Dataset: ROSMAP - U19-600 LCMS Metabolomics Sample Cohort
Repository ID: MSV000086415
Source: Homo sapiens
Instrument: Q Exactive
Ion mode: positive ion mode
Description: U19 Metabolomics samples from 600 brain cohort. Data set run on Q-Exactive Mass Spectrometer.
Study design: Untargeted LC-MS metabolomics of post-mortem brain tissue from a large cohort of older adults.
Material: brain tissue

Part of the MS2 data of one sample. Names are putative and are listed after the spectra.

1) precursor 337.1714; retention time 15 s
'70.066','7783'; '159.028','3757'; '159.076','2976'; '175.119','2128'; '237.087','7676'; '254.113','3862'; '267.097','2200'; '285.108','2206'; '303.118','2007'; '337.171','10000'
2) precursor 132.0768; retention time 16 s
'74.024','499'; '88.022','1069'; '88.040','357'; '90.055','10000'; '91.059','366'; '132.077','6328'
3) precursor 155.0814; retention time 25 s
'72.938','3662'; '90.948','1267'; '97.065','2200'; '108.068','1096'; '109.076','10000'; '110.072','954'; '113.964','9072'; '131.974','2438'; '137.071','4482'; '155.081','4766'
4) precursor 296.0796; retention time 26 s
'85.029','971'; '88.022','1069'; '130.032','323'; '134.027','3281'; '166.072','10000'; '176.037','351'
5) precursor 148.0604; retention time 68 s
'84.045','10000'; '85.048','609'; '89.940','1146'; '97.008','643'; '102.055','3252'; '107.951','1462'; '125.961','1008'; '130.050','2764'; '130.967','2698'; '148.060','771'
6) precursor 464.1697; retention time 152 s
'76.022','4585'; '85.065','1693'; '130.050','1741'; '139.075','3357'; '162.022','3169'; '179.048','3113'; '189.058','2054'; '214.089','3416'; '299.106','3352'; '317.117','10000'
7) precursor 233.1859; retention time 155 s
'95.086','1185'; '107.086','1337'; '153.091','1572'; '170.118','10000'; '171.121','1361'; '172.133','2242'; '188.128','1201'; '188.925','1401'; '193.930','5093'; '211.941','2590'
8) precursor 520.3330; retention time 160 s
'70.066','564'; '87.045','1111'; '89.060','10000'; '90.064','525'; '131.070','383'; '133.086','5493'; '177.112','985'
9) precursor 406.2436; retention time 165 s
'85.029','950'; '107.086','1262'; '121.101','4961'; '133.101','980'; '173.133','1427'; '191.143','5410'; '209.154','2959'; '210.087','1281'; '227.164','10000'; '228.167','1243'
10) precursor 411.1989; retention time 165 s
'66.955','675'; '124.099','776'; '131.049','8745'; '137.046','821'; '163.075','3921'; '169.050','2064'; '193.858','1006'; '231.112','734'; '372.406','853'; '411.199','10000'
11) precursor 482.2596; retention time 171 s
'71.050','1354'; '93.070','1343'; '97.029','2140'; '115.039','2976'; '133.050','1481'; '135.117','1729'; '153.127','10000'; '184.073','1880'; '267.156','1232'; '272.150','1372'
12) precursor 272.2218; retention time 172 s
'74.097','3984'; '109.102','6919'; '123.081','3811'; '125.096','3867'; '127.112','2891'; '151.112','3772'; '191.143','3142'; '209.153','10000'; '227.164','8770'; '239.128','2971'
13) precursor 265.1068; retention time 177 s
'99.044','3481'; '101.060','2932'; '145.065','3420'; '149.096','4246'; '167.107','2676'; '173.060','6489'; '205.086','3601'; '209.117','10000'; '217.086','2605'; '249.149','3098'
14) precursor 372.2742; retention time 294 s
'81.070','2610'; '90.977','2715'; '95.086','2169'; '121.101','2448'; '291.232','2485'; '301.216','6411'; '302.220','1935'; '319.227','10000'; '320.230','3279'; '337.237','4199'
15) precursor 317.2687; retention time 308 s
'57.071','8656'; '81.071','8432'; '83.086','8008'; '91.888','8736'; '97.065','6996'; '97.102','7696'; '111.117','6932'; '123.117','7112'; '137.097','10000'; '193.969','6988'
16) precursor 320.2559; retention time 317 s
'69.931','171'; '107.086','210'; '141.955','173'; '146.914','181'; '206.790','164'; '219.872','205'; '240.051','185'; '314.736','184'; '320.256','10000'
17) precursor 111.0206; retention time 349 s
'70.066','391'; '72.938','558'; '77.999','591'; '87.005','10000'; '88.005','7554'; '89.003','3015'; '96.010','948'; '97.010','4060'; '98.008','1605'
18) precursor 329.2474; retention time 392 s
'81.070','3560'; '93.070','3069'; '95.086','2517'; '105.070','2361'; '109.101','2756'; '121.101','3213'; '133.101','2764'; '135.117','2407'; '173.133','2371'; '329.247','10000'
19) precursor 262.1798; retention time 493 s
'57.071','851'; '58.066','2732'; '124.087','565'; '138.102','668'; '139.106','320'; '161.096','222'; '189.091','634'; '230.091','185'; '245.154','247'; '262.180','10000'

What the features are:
1 (337.1714): Ion C12H25N4O7+, likely [M+H]+ of C12H24N4O7; structure open.
Peak formulas, by exact mass: 70.066: C4H8N+; 159.028: C4H5N3O4+•; 159.076: C6H11N2O3+; 175.119: C6H15N4O2+; 237.087: C11H13N2O4+; 254.113: C11H16N3O4+ loss of CH9NO3; 337.171: C12H25N4O7+ (precursor)
2 (132.0768): Composition C4H10N3O2+; not identified further.
Peak formulas, by exact mass: 74.024: C2H4NO2+ loss of C2H6N2; 90.055: C3H8NO2+ loss of CH2N2; 132.077: C4H10N3O2+ (precursor)
3 (155.0814): Ion C7H11N2O2+, likely [M+H]+ of C7H10N2O2; structure open. Confidence 0.94.
Peak formulas, by exact mass: 97.065: C6H9O+ loss of CH2N2O; 108.068: C6H8N2+•; 109.076: C6H9N2+ loss of CH2O2; 137.071: C7H9N2O+ loss of H2O; 155.081: C7H11N2O2+ (precursor)
4 (296.0796): Ion C10H18NO7S+, likely [M+H]+ of C10H17NO7S; structure open.
Possible structures for C10H17NO7S [M+H]+ (probability): 0.16 O=C(O)C1CSCN1C1OC(CO)C(O)C(O)C1O (in silico); 0.05 O=C(O)C1CSC(C2OC(CO)C(O)C(O)C2O)N1; 0.79 something else
Peak formulas, by exact mass: 85.029: C4H5O2+; 88.022: C3H6NS+; 134.027: C4H8NO2S+; 166.072: C5H12NO5+
5 (148.0604): Composition C5H10NO4+; not identified further. Class: Carboxylic acids and derivatives. May be an in-source fragment. Confidence 1.00.
Peak formulas, by exact mass: 84.045: C4H6NO+ loss of CH2O2 + H2O; 102.055: C4H8NO2+ loss of CH2O2; 130.050: C5H8NO3+ loss of H2O; 148.060: C5H10NO4+ (precursor)
6 (464.1697): Ion C18H30N3O9S+, likely [M+H]+ of C18H29N3O9S; structure open. Class: Carboxylic acids and derivatives.
Peak formulas, by exact mass: 76.022: C2H6NS+; 85.065: C5H9O+; 130.050: C5H8NO3+; 139.075: C8H11O2+; 162.022: C5H8NO3S+; 189.058: C8H13O3S+; 214.089: C10H16NO2S+; 317.117: C13H21N2O5S+
7 (233.1859): Composition C11H25N2O3+; not identified further. This ion alone may not settle the call. Confidence 0.91.
Peak formulas, by exact mass: 95.086: C7H11+; 107.086: C8H11+; 170.118: C9H16NO2+ loss of C2H9NO; 172.133: C9H18NO2+ loss of C2H7NO; 188.128: C9H18NO3+ loss of C2H7N
8 (520.3330): Composition C22H50NO12+; not identified further. Confidence 0.98.
Peak formulas, by exact mass: 87.045: C4H7O2+; 89.060: C4H9O2+; 133.086: C6H13O3+; 177.112: C8H17O4+
9 (406.2436): Ion C19H36NO8+, likely [M+NH4]+ of C19H32O8; structure open. Confidence 0.96.
Peak formulas, by exact mass: 85.029: C4H5O2+; 107.086: C8H11+; 121.101: C9H13+; 133.101: C10H13+; 173.133: C13H17+; 191.143: C13H19O+; 209.154: C13H21O2+; 227.164: C13H23O3+
10 (411.1989): Ion C19H32NaO8+, likely [M+Na]+ of C19H32O8; structure open. This ion alone may not settle the call.
Peak formulas, by exact mass: 131.049: C9H7O+; 137.046: C4H9O5+; 163.075: C10H11O2+; 169.050: C8H9O4+; 411.199: C19H32NaO8+ (precursor)
11 (482.2596): Ion C21H40NO11+, likely [M+NH4]+ of C21H36O11; structure open. Confidence 0.95.
Peak formulas, by exact mass: 71.050: C4H7O+; 93.070: C7H9+; 97.029: C5H5O2+; 115.039: C5H7O3+; 133.050: C5H9O4+; 135.117: C10H15+; 153.127: C10H17O+; 184.073: C9H12O4+•; 272.150: C13H22NO5+
12 (272.2218): Composition C15H30NO3+; not identified further. Confidence 0.99.
Peak formulas, by exact mass: 109.102: C8H13+; 123.081: C8H11O+; 125.096: C8H13O+; 127.112: C8H15O+; 191.143: C13H19O+ loss of C2H11NO2; 209.153: C13H21O2+ loss of C2H9NO; 227.164: C13H23O3+ loss of C2H7N
13 (265.1068): Composition C14H17O5+; not identified further. Confidence 0.97.
Peak formulas, by exact mass: 99.044: C5H7O2+; 101.060: C5H9O2+; 145.065: C10H9O+; 149.096: C10H13O+; 167.107: C10H15O2+ loss of C4H2O3; 173.060: C11H9O2+ loss of C3H8O3; 205.086: C12H13O3+ loss of C2H4O2; 209.117: C12H17O3+ loss of C2O2; 217.086: C13H13O3+ loss of CH4O2
14 (372.2742): Ion C20H38NO5+, likely [M+NH4]+ of C20H34O5; structure open. Confidence 0.98.
Peak formulas, by exact mass: 81.070: C6H9+; 95.086: C7H11+; 121.101: C9H13+; 291.232: C19H31O2+ loss of CH7NO3; 301.216: C20H29O2+ loss of H9NO3; 319.227: C20H31O3+ loss of 2 H2O + NH3
15 (317.2687): Composition C18H37O4+; not identified further.
Peak formulas, by exact mass: 57.071: C4H9+; 81.071: C6H9+; 83.086: C6H11+; 97.065: C6H9O+; 97.102: C7H13+; 111.117: C8H15+; 123.117: C9H15+; 137.097: C9H13O+
16 (320.2559): No confident match or formula.
17 (111.0206): No annotation.
18 (329.2474): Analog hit: 2-Androstenone | CC12CCC3C(CCC4CC=CCC43C)C1CCC2=O | [M+H]+ | delta +56.0262 | +C3H4O. Likely C22H32O2, observed as [M+H]+. The link is tentative.
Peak formulas, by exact mass: 81.070: C6H9+; 93.070: C7H9+; 95.086: C7H11+; 105.070: C8H9+; 109.101: C8H13+; 121.101: C9H13+; 133.101: C10H13+; 135.117: C10H15+; 173.133: C13H17+; 329.247: C22H33O2+ (precursor)
19 (262.1798): Composition C16H24NO2+; not identified further.
Peak formulas, by exact mass: 57.071: C4H9+; 58.066: C3H8N+; 161.096: C11H13O+; 189.091: C12H13O2+ loss of C4H11N; 245.154: C16H21O2+ loss of NH3; 262.180: C16H24NO2+ (precursor)
